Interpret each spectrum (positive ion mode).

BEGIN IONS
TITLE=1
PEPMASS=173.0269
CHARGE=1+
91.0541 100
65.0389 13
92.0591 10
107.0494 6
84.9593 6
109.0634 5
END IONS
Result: [M+H]+ of p-Toluenesulfonic acid (C7H8O3S); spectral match. Cc1ccc(S(=O)(=O)O)cc1. Belongs to Benzenoids > Benzene and substituted derivatives. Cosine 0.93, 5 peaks. tR 1.2 min.
Annotated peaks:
- 107.0494 C7H7O+ (loss of H2O2S)
- 91.0541 C7H7+ (*c1ccc(C)cc1)
- 65.0389 C5H5+

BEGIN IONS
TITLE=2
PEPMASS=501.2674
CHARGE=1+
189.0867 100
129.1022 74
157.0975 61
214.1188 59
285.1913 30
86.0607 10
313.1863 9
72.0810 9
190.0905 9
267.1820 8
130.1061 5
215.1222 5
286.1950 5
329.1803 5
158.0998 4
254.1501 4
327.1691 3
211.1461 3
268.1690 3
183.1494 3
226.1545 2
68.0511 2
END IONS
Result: Ion C21H37N6O8+, likely [M+H]+ of C21H36N6O8; structure open. Likely class: Carboxylic acids and derivatives. tR 2.6 min.
Annotated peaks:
- 285.1913 C13H25N4O3+
- 267.1820 C13H23N4O2+
- 214.1188 C9H16N3O3+
- 189.0867 C7H13N2O4+
- 157.0975 C7H13N2O2+
- 129.1022 C6H13N2O+
- 86.0607 C4H8NO+
- 72.0810 C4H10N+
Ranked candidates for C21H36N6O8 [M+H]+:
- CC(C)C(NC(=O)CN)C(=O)NCC(=O)NC(C(=O)N1CC(O)CC1C(=O)NCC(=O)O)C(C)C (in silico) 0.14
- none of these 0.86

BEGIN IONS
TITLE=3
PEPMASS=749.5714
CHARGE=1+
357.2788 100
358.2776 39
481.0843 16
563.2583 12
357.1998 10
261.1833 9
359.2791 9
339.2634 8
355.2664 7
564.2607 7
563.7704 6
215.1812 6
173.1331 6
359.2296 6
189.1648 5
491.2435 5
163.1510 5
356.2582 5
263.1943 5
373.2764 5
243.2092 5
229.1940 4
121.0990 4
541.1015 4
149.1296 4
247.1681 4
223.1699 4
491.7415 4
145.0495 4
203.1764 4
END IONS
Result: Ion formula C48H77O6+; adduct and structure open. tR 5.8 min.
Annotated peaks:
- 357.2788 C24H37O2+
- 223.1699 C14H23O2+
- 189.1648 C14H21+
- 173.1331 C13H17+

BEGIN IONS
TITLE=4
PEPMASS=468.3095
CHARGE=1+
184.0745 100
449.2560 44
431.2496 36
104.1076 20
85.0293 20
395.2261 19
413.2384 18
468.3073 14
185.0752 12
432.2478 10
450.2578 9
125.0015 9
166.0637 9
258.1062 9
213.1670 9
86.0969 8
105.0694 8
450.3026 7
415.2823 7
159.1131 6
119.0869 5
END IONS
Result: LPC 14:0, C22H46NO7P, [M+H]+; lysophosphatidylcholine by its class-specific fragments. tR 6.1 min.
Annotated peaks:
- 468.3073 C22H47NO7P+ precursor
- 415.2823 C19H44O7P+ (loss of C3H3N)
- 184.0745 C5H15NO4P+
- 166.0637 C5H13NO3P+
- 105.0694 C8H9+
- 104.1076 C5H14NO+
- 86.0969 C5H12N+
- 85.0293 C4H5O2+

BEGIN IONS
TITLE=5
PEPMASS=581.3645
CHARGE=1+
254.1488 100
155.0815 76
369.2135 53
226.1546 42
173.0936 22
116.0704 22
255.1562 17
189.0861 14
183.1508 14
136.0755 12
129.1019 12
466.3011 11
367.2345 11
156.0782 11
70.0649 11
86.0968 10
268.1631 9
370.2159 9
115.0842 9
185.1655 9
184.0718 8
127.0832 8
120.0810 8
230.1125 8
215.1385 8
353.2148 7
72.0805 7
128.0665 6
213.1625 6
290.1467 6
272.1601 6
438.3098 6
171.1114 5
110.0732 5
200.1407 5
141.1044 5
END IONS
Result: Ion C28H49N6O7+, likely [M+H]+ of C28H48N6O7; structure open. Likely class: Polypeptides. tR 3.5 min.
Annotated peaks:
- 466.3011 C23H40N5O5+
- 369.2135 C17H29N4O5+
- 367.2345 C18H31N4O4+
- 353.2148 C12H29N6O6+
- 290.1467 C10H20N5O5+
- 272.1601 C12H22N3O4+
- 254.1488 C10H18N6O2+•
- 226.1546 C11H20N3O2+
- 215.1385 C10H19N2O3+
- 185.1655 C10H21N2O+
- 184.0718 C7H10N3O3+
- 155.0815 C7H11N2O2+
- 136.0755 C8H10NO+
- 129.1019 C6H13N2O+
- 120.0810 C8H10N+
- 116.0704 C5H10NO2+
- 86.0968 C5H12N+
- 72.0805 C4H10N+
- 70.0649 C4H8N+

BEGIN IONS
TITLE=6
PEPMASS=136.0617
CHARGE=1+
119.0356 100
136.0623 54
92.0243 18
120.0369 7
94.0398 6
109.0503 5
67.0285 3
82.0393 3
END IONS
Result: [M+H]+ of Adenine (C5H5N5); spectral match. Nc1ncnc2[nH]cnc12. Compound class: Organoheterocyclic compounds / Imidazopyrimidines. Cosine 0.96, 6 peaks. tR 0.3 min.
Annotated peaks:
- 136.0623 C5H6N5+ precursor
- 119.0356 C5H3N4+ (loss of NH3)
- 109.0503 C4H5N4+ (loss of HCN)
- 94.0398 C4H4N3+ (loss of CH2N2)
- 92.0243 C4H2N3+ (loss of CH4N2)
- 82.0393 C3H4N3+ (loss of C2H2N2)
- 67.0285 C3H3N2+ (loss of C2H3N3)

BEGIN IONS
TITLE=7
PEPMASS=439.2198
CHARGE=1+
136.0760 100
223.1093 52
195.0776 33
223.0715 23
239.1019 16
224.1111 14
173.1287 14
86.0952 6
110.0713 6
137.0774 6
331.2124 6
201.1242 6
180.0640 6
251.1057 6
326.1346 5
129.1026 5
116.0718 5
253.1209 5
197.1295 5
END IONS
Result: Ion C20H31N4O7+, likely [M+H]+ of C20H30N4O7; structure open. Likely class: Polypeptides. tR 2.4 min.
Annotated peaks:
- 326.1346 C14H20N3O6+
- 223.0715 C10H11N2O4+
- 201.1242 C9H17N2O3+
- 197.1295 C10H17N2O2+
- 173.1287 C8H17N2O2+
- 136.0760 C8H10NO+
- 129.1026 C6H13N2O+
- 110.0713 C5H8N3+
Ranked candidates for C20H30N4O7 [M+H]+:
- CC(C)CC(N)C(=O)NC(CO)C(=O)NC(Cc1ccc(O)cc1)C(=O)NCC(=O)O (in silico) 0.11
- CCC(C)C(N)C(=O)NC(CO)C(=O)NC(Cc1ccc(O)cc1)C(=O)NCC(=O)O (in silico) 0.06
- none of these 0.83

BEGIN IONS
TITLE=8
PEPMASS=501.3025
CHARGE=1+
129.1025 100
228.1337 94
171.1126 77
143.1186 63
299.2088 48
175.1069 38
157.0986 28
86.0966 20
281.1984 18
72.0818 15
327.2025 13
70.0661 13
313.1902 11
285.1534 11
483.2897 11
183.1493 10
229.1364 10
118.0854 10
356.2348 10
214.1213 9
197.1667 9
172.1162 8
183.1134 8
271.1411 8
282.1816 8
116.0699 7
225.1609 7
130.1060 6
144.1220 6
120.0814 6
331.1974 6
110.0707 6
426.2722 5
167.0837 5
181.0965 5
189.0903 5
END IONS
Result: Ion C22H41N6O7+, likely [M+H]+ of C22H40N6O7; structure open. Likely class: Polypeptides. tR 3.3 min.
Annotated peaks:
- 426.2722 C20H36N5O5+ (loss of C2H5NO2)
- 356.2348 C21H30N3O2+
- 331.1974 C14H27N4O5+
- 327.2025 C15H27N4O4+
- 313.1902 C19H25N2O2+
- 299.2088 C14H27N4O3+
- 282.1816 C14H24N3O3+
- 281.1984 C14H25N4O2+
- 271.1411 C11H19N4O4+
- 228.1337 C10H18N3O3+
- 225.1609 C12H21N2O2+
- 183.1493 C10H19N2O+
- 183.1134 C9H15N2O2+
- 181.0965 C9H13N2O2+
- 171.1126 C8H15N2O2+
- 143.1186 C7H15N2O+
- 129.1025 C6H13N2O+
- 120.0814 C8H10N+
- 116.0699 C5H10NO2+
- 110.0707 C5H8N3+
- 86.0966 C5H12N+
- 72.0818 C4H10N+
- 70.0661 C4H8N+

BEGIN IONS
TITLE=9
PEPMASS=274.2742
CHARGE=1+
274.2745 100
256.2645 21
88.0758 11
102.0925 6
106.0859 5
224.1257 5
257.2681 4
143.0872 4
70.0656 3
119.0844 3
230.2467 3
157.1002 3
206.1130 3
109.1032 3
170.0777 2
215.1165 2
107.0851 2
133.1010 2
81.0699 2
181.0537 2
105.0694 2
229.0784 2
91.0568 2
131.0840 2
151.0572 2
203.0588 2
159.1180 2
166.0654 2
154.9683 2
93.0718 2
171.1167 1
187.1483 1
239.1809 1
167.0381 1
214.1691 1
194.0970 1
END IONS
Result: Ion formula C16H36NO2+; adduct and structure open. tR 5.3 min.
Annotated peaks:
- 274.2745 C16H36NO2+ precursor
- 256.2645 C16H34NO+ (loss of H2O)
- 107.0851 C8H11+
- 106.0859 C4H12NO2+
- 88.0758 C4H10NO+
- 81.0699 C6H9+
- 70.0656 C4H8N+
Ranked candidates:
- Palmitic acid, CCCCCCCCCCCCCCCC(=O)O as [M+NH4]+ 0.30
- Lauryldiethanolamine, CCCCCCCCCCCCN(CCO)CCO as [M+H]+ 0.26
- Methyl pentadecanoate, CCCCCCCCCCCCCCC(=O)OC as [M+NH4]+ 0.03
- none of these 0.41

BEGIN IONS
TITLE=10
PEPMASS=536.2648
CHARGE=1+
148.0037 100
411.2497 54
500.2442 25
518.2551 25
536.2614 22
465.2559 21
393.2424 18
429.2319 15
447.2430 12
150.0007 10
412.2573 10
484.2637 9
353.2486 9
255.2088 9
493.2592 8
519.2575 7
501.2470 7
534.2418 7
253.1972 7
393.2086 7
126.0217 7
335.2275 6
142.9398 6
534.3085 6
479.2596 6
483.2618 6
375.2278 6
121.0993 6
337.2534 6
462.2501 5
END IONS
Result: Ion C26H43NNaO7S+, likely [M+Na]+ of C26H43NO7S; structure open. Likely class: Steroids and steroid derivatives. tR 4.4 min.
Annotated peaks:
- 536.2614 C26H43NNaO7S+ precursor
- 518.2551 C26H41NNaO6S+ (loss of H2O)
- 493.2592 C25H42NaO6S+ (loss of HNCO)
- 465.2559 C25H39NO5S+•
- 447.2430 C22H39O7S+ (loss of C4H4NNa)
- 429.2319 C22H37O6S+
- 411.2497 C24H36NaO4+
- 393.2424 C21H38NaO3S+
- 253.1972 C14H30NaS+
- 126.0217 C2H8NO3S+

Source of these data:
Organism or sample type: Acinonyx jubatus
Acquired on: maXis
Study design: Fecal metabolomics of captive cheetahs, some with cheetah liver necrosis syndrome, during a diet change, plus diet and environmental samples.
Preparation in this study: Dried stool extracted with 50% methanol, homogenized, centrifuged; UHPLC Kinetex C18 with water/acetonitrile 0.1% formic acid gradient; maXis Q-TOF, positive ESI, data-dependent MS/MS.
Health: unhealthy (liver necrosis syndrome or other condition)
Material: feces
Title: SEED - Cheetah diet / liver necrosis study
Tags: cheetah, liver, diet, food, fecal
Accession: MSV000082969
